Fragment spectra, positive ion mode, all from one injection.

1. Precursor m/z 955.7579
# ++++ (over 50%)
955.758 [precursor]
# +++ (15 to 50%)
657.506
# ++ (4 to 15%)
658.508 321.239 [C18H34NaO3+]
# + (up to 4%)
659.509 69.069 59.047 127.108 175.131 841.645
Call: Ion C57H104NaO9+, likely [M+Na]+ of C57H104O9; structure open. Class: Glycerolipids. Elutes at 12.5 min.

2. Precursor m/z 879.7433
# ++++ (over 50%)
95.085 [C7H11+] 97.101 [C7H13+] 83.086 [C6H11+] 67.054 [C5H7+]
# +++ (15 to 50%)
79.054 [C6H7+] 93.069 69.070 [C5H9+] 81.070 [C6H9+] 109.101 [C8H13+] 135.116 [C10H15+]
Call: Ion C57H99O6+, likely [M+H]+ of C57H98O6; structure open. Class: Glycerolipids. Elutes at 12.5 min.

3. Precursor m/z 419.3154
# ++++ (over 50%)
57.070 [C4H9+] 149.022
# +++ (15 to 50%)
121.028 [C7H5O2+] 65.039 [C5H5+]
# ++ (4 to 15%)
93.034 [C6H5O+] 185.040 150.026 234.046 91.055 71.086 [C5H11+]
Call: [M+H]+, C26H42O4, c1cccc(C(=O)OCCCCCCC(C)C)c1C(=O)OCCCCCCC(C)C, Diisononyl phthalate [level 2] Stereochemistry is not determined. Class: Benzenoids > Benzene and substituted derivatives. Elutes at 12.5 min.

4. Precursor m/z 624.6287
# ++++ (over 50%)
88.075 [C4H10NO+] 57.070 [C4H9+] 311.290 70.066 [C4H8N+]
# +++ (15 to 50%)
71.085 [C5H11+] 340.357 [C22H46NO+] 106.085 [C4H12NO2+] 69.070 [C5H9+] 85.100 81.071
Call: Composition C40H82NO3+; not identified further. Class: Fatty Acyls. Elutes at 12.6 min.
Structure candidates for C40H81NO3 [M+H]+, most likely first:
- 0.48 2-[2-hydroxyethyl(octadecyl)amino]ethyl octadecanoate, CCCCCCCCCCCCCCCCCCN(CCO)CCOC(=O)CCCCCCCCCCCCCCCCC
- 0.52 none of these

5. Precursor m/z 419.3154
# ++++ (over 50%)
149.023 [C8H5O3+] 71.085 [C5H11+]
# +++ (15 to 50%)
57.069 [C4H9+]
# ++ (4 to 15%)
89.059 150.026
# + (up to 4%)
262.083
Call: Formula C26H42O4 ([M+H]+), rings plus double bonds: 6. No structure assigned. Elutes at 12.5 min.

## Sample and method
Sample origin: Tunicata
Mass spectrometer: 6545 Q-TOF LC/MS
Study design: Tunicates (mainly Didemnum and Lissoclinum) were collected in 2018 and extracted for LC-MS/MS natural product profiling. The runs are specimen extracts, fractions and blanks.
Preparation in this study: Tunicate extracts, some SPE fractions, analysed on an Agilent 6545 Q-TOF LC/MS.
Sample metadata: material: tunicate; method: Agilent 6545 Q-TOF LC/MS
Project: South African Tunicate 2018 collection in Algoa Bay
